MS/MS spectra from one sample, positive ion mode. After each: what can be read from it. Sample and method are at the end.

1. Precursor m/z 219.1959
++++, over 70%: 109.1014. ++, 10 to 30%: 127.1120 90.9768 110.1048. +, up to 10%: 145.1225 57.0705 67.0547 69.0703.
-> C12H27O3+; most likely C12H26O3 as [M+H]+. No structure assigned. RT = 200 s.
Annotated peaks: 57.0705 C4H9+ | 109.1014 C8H13+ | 145.1225 C8H17O2+ (loss of C4H10O)

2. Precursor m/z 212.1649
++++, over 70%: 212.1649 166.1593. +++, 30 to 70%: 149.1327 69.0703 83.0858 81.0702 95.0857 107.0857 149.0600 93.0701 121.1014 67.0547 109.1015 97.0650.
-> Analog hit: Dodecanedioic acid | O=C(O)CCCCCCCCCCC(=O)O | [M+H-H2O]+ | delta -0.9840 | +HN -O. (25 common, 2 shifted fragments) Ion formula C12H22NO2+. Treat the relationship as a lead only. RT = 202 s.
Annotated peaks: 67.0547 C5H7+ | 69.0703 C5H9+ | 81.0702 C6H9+ | 83.0858 C6H11+ | 93.0701 C7H9+ | 95.0857 C7H11+ | 97.0650 C6H9O+ | 107.0857 C8H11+ | 109.1015 C8H13+ | 121.1014 C9H13+ (loss of C3H9NO2) | 149.1327 C11H17+ (loss of CH5NO2) | 166.1593 C11H20N+ (loss of CH2O2) | 212.1649 C12H22NO2+ precursor

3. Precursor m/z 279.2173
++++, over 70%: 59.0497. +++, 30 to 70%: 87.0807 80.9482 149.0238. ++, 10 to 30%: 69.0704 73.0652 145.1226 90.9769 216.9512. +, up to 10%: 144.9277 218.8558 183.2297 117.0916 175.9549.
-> C14H31O5+; most likely C14H30O5 as [M+H]+. No structure assigned. RT = 205 s.
Annotated peaks: 59.0497 C3H7O+ | 69.0704 C5H9+ | 73.0652 C4H9O+ | 87.0807 C5H11O+ | 117.0916 C6H13O2+ | 145.1226 C8H17O2+
Candidates for C14H30O5 [M+H]+, with the chance of each: 0.10 CCOCC(C)OCC(C)OCC(C)OCC(C)O | 0.09 2-[2-[2-(2-ethoxypropoxy)propoxy]propoxy]propan-1-ol, CCOC(C)COC(C)COC(C)COC(C)CO | 0.81 not listed

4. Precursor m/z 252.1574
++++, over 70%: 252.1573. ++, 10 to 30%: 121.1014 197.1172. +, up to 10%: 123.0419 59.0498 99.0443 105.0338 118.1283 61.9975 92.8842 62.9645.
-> C12H23NNaO3+; most likely C12H23NO3 as [M+Na]+. No structure assigned. Likely class: Fatty Acyls. Another ion of the same compound would help confirm this. RT = 204 s.
Annotated peaks: 59.0498 C3H7O+ | 99.0443 C5H7O2+ | 105.0338 C7H5O+ | 121.1014 C9H13+ | 123.0419 C5H8NaO2+ | 197.1172 C11H17O3+ (loss of CH6NNa) | 252.1573 C12H23NNaO3+ precursor

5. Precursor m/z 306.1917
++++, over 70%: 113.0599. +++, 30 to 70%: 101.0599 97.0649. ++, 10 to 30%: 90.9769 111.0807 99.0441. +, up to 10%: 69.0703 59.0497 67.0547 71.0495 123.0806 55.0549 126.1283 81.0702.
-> C14H28NO6+; most likely C14H24O6 as [M+NH4]+. No structure assigned. RT = 202 s.
Annotated peaks: 55.0549 C4H7+ | 59.0497 C3H7O+ | 67.0547 C5H7+ | 69.0703 C5H9+ | 71.0495 C4H7O+ | 81.0702 C6H9+ | 97.0649 C6H9O+ | 99.0441 C5H7O2+ | 101.0599 C5H9O2+ | 111.0807 C7H11O+ | 113.0599 C6H9O2+ | 123.0806 C8H11O+

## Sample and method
Mass spectrometer: Q Exactive
Study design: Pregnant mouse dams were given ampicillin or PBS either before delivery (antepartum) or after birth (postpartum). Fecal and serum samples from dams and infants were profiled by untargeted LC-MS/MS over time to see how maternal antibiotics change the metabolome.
Run type: blank
Method: C18 positive mode DDA Q Exactive
Data set: Maternal Infant Mouse Antibiotics
Accession: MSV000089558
